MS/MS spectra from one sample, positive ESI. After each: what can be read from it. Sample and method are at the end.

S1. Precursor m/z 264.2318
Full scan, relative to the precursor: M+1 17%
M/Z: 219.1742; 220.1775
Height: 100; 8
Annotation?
Composition C17H30NO+; not identified further. Retention time: 11.4 min. CE 30.
Peaks: 219.1742 C15H23O+ (C2H7N lost)

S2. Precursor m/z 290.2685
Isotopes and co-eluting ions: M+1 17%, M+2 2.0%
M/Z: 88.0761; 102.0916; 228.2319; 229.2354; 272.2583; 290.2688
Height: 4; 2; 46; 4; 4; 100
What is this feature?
Ion C16H36NO3+, likely [M+H]+ of C16H35NO3; structure open. Retention time: 11.3 min. CE 30.
Peaks: 88.0761 C4H10NO+; 102.0916 C5H12NO+; 228.2319 C14H30NO+ (C2H6O2 lost); 272.2583 C16H34NO2+ (H2O lost); 290.2688 C16H36NO3+ (precursor)
Possible structures for C16H35NO3 [M+H]+ (probability): 23% N,N-bis(2-hydroxyethyl)dodecan-1-amine oxide, CCCCCCCCCCCC[N+]([O-])(CCO)CCO; 21% 2-[decyl-[2-(2-hydroxyethoxy)ethyl]amino]ethanol, CCCCCCCCCCN(CCO)CCOCCO; 5% 1-[bis(2-hydroxyethyl)amino]dodecan-2-ol, CCCCCCCCCCC(O)CN(CCO)CCO; 51% other

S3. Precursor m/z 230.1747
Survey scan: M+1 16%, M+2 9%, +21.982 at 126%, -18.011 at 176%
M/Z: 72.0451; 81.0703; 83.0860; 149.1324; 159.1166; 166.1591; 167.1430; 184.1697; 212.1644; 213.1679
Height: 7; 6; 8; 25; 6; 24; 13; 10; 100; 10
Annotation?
Ion C12H24NO3+, likely [M+H]+ of C12H23NO3; structure open. Retention time: 11.0 min. CE 30.
Peaks: 72.0451 C3H6NO+; 81.0703 C6H9+; 83.0860 C6H11+; 149.1324 C11H17+ (CH7NO3 lost); 159.1166 C12H15+ (H9NO3 lost); 166.1591 C11H20N+ (CH2O2 + H2O lost); 167.1430 C11H19O+ (CH5NO2 lost); 184.1697 C11H22NO+ (CH2O2 lost); 212.1644 C12H22NO2+ (H2O lost)
Possible structures for C12H23NO3 [M+H]+ (probability): 21% 12-amino-12-oxododecanoic acid, NC(=O)CCCCCCCCCCC(=O)O (in silico); 79% other

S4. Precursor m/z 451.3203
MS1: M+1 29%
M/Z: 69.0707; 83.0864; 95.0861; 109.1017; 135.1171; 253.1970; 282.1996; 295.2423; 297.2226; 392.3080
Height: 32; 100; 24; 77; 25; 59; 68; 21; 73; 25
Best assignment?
Composition C30H43O3+; not identified further. Retention time: 11.0 min. CE 30.
Peaks: 69.0707 C5H9+; 83.0864 C6H11+; 95.0861 C7H11+; 109.1017 C8H13+; 135.1171 C10H15+; 295.2423 C22H31+; 297.2226 C21H29O+; 392.3080 C28H40O+•

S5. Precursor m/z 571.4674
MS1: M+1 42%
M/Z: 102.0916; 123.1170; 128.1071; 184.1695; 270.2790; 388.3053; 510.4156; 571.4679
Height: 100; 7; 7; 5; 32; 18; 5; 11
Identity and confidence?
Best ion formula, uncertain: C32H63N2O6+. Retention time: 11.4 min. CE 30.
Peaks: 102.0916 C5H12NO+; 123.1170 C9H15+; 128.1071 C7H14NO+; 184.1695 C11H22NO+; 270.2790 C17H36NO+; 388.3053 C21H42NO5+; 510.4156 C30H56NO5+ (C2H7NO lost); 571.4679 C32H63N2O6+ (precursor)

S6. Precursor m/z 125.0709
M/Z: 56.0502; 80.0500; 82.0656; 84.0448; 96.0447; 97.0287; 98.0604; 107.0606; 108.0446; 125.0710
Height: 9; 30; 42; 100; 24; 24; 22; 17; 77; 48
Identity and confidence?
Composition C6H9N2O+; not identified further. Retention time: 11.3 min. CE 30.
Peaks: 56.0502 C3H6N+ (C3H3NO lost); 80.0500 C5H6N+ (CH3NO lost); 82.0656 C5H8N+ (HNCO lost); 84.0448 C4H6NO+ (C2H3N lost); 96.0447 C5H6NO+ (CH3N lost); 98.0604 C5H8NO+ (HCN lost); 107.0606 C6H7N2+ (H2O lost); 108.0446 C6H6NO+ (NH3 lost); 125.0710 C6H9N2O+ (precursor)

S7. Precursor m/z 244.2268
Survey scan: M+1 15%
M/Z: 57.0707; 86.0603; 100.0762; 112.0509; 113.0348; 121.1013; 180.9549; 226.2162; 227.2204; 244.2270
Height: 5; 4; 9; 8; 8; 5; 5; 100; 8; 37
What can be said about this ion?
Ion C14H30NO2+, likely [M+H]+ of C14H29NO2; structure open. Retention time: 11.5 min. CE 30.
Peaks: 57.0707 C4H9+; 86.0603 C4H8NO+; 100.0762 C5H10NO+; 121.1013 C9H13+; 226.2162 C14H28NO+ (H2O lost); 244.2270 C14H30NO2+ (precursor)

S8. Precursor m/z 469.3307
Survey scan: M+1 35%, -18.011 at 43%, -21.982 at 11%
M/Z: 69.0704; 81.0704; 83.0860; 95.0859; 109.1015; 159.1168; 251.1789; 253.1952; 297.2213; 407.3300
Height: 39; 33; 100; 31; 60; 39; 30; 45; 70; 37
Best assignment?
Composition C30H45O4+; not identified further. Retention time: 11.0 min. CE 30.
Peaks: 69.0704 C5H9+; 81.0704 C6H9+; 83.0860 C6H11+; 95.0859 C7H11+; 109.1015 C8H13+; 159.1168 C12H15+; 251.1789 C19H23+; 253.1952 C19H25+; 297.2213 C21H29O+

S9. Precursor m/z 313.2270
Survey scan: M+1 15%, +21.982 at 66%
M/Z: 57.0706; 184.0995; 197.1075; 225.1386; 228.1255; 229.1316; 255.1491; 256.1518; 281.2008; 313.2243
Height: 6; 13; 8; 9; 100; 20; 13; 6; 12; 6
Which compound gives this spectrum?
Ion C20H29N2O+, likely [M+H]+ of C20H28N2O; structure open. Retention time: 11.4 min. CE 30.
Peaks: 57.0706 C4H9+; 184.0995 C12H12N2+•; 197.1075 C13H13N2+; 225.1386 C15H17N2+ (C5H12O lost); 228.1255 C14H16N2O+•; 255.1491 C16H19N2O+ (C4H10 lost); 281.2008 C19H25N2+ (CH4O lost); 313.2243 C20H29N2O+ (precursor)

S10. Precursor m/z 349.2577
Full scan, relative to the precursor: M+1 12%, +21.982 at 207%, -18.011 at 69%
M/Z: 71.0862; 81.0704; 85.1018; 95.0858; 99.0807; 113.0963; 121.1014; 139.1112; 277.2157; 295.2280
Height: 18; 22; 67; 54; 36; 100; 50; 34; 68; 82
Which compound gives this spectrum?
Ion C18H37O6+, likely [M+H]+ of C18H36O6; structure open. Retention time: 11.1 min. CE 30.
Peaks: 71.0862 C5H11+; 81.0704 C6H9+; 85.1018 C6H13+; 95.0858 C7H11+; 99.0807 C6H11O+; 113.0963 C7H13O+; 121.1014 C9H13+; 139.1112 C9H15O+; 277.2157 C18H29O2+ (H8O4 lost); 295.2280 C18H31O3+ (3 H2O lost)
Possible structures for C18H36O6 [M+H]+ (probability): 34% 9,10,12,13-Tetrahydroxyoctadecanoic acid, CCCCCC(O)C(O)CC(O)C(O)CCCCCCCC(=O)O; 6% Tetrasclerol E, CCCC(O)C(O)CCC(O)C(O)CCCCCCCCC(=O)O; 60% other

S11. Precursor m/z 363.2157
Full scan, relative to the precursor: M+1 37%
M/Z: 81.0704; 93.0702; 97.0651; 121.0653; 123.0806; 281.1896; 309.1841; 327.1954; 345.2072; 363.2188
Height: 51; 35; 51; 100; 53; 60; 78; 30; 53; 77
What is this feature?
Ion C21H31O5+, likely [M+H]+ of C21H30O5; structure open. Retention time: 11.4 min. CE 30.
Peaks: 81.0704 C6H9+; 93.0702 C7H9+; 97.0651 C6H9O+; 121.0653 C8H9O+; 123.0806 C8H11O+; 281.1896 C20H25O+ (CH6O4 lost); 327.1954 C21H27O3+ (2 H2O lost); 345.2072 C21H29O4+ (H2O lost); 363.2188 C21H31O5+ (precursor)
Possible structures for C21H30O5 [M+H]+ (probability): 24% 18-hydroxycorticosterone, CC12CCC(=O)C=C1CCC1C2C(O)CC2(CO)C(C(=O)CO)CCC12; 12% CC12CCC(=O)C=C1CCC1C2C(O)CC2(C)C(C(O)C(=O)O)CCC12; 11% CC12CCC(=O)C=C1CCC1C3CCC(O)(C(=O)CO)C3(C)CCC12O; 9% Hydrocortisone, CC12CCC(=O)C=C1CCC1C2C(O)CC2(C)C1CCC2(O)C(=O)CO; 6% 6-Hydroxycorticosterone, CC12CCC(=O)C=C1C(O)CC1C2C(O)CC2(C)C(C(=O)CO)CCC12; 38% other

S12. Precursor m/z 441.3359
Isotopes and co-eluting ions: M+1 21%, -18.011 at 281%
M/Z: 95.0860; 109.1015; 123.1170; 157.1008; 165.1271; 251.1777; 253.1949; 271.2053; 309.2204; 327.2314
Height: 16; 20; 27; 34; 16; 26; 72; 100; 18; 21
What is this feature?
Composition C29H45O3+; not identified further. Retention time: 11.0 min. CE 30.
Peaks: 95.0860 C7H11+; 109.1015 C8H13+; 123.1170 C9H15+; 157.1008 C12H13+; 165.1271 C11H17O+; 253.1949 C19H25+; 271.2053 C19H27O+; 327.2314 C22H31O2+

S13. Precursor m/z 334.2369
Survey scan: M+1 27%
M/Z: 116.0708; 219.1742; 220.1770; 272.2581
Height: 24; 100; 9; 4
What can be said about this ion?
Ion C20H32NO3+, likely [M+H]+ of C20H31NO3; structure open. Class: Carboxylic acids and derivatives. Retention time: 11.6 min. CE 30.
Peaks: 116.0708 C5H10NO2+; 219.1742 C15H23O+
Possible structures for C20H31NO3 [M+H]+ (probability): 22% CC(C)(C)c1cc(CN2CCCC2C(=O)O)cc(C(C)(C)C)c1O (in silico); 78% other

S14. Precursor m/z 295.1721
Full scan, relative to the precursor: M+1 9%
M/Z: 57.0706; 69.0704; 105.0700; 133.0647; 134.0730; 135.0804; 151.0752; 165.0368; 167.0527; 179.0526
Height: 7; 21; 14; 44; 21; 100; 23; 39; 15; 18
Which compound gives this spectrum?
Best ion formula, uncertain: C17H27O2S+. Retention time: 11.3 min. CE 30.
Peaks: 57.0706 C4H9+; 69.0704 C5H9+; 105.0700 C8H9+; 133.0647 C9H9O+; 134.0730 C9H10O+•; 135.0804 C9H11O+; 151.0752 C9H11O2+; 165.0368 C9H9OS+; 167.0527 C9H11OS+; 179.0526 C10H11OS+

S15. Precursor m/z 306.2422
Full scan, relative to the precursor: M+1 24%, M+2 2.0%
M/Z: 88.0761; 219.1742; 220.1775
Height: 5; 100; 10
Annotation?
Composition C19H32NO2+; not identified further. Retention time: 11.4 min. CE 30.
Peaks: 88.0761 C4H10NO+; 219.1742 C15H23O+ (C4H9NO lost)

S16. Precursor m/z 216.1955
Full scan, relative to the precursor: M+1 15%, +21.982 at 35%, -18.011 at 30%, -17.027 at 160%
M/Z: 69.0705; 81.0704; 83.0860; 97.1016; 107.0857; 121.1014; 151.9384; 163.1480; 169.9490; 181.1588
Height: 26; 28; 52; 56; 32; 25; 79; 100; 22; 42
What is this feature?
Composition C12H26NO2+; not identified further. Retention time: 11.2 min. CE 30.
Peaks: 69.0705 C5H9+; 81.0704 C6H9+; 83.0860 C6H11+; 97.1016 C7H13+; 107.0857 C8H11+; 121.1014 C9H13+ (C3H13NO2 lost); 163.1480 C12H19+ (2 H2O + NH3 lost); 181.1588 C12H21O+ (H2O + NH3 lost)

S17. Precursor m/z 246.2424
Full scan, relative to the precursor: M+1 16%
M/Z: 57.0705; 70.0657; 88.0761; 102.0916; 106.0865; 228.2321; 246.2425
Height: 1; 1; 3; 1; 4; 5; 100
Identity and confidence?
Composition C14H32NO2+; not identified further. Retention time: 11.2 min. CE 30.
Peaks: 57.0705 C4H9+; 228.2321 C14H30NO+ (H2O lost); 246.2425 C14H32NO2+ (precursor)

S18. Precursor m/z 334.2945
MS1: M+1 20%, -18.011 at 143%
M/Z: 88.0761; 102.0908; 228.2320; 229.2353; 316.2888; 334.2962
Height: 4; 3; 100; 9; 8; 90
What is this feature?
Ion C18H40NO4+, likely [M+H]+ of C18H39NO4; structure open. Retention time: 11.4 min. CE 30.
Peaks: 88.0761 C4H10NO+; 228.2320 C14H30NO+; 334.2962 C18H40NO4+ (precursor)
Possible structures for C18H39NO4 [M+H]+ (probability): 17% CCCCCCCCCCN(CCO)CCOCCOCCO (in silico); 83% other

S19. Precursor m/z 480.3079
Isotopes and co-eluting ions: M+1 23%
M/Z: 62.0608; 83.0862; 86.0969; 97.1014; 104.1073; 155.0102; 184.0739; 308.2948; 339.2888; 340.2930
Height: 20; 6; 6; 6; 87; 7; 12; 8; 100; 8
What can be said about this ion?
Composition C23H47NO7P+; not identified further. Retention time: 11.2 min. CE 30.
Peaks: 62.0608 C2H8NO+; 83.0862 C6H11+; 86.0969 C5H12N+; 97.1014 C7H13+; 104.1073 C5H14NO+; 155.0102 C3H8O5P+; 184.0739 C5H15NO4P+; 308.2948 C20H38NO+; 339.2888 C21H39O3+

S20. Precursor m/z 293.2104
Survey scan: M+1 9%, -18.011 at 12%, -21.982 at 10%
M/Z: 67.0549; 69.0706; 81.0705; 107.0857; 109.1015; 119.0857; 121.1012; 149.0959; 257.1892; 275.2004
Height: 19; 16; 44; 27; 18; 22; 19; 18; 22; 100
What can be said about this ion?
Composition C18H29O3+; not identified further. Retention time: 11.4 min. CE 30.
Peaks: 67.0549 C5H7+; 69.0706 C5H9+; 81.0705 C6H9+; 107.0857 C8H11+; 109.1015 C8H13+; 119.0857 C9H11+; 121.1012 C9H13+; 149.0959 C10H13O+; 275.2004 C18H27O2+ (H2O lost)

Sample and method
Sample origin: Mus musculus
Acquired on: Thermo Q Exactive Orbitrap
Sample metadata: material: kidney; treatment: sham surgery; method: positive mode; time: day 21 after surgery; strain: C57BL/6; chromatography: Reversed phase; ACQUITY UPLC® HSS T3 column
Dataset: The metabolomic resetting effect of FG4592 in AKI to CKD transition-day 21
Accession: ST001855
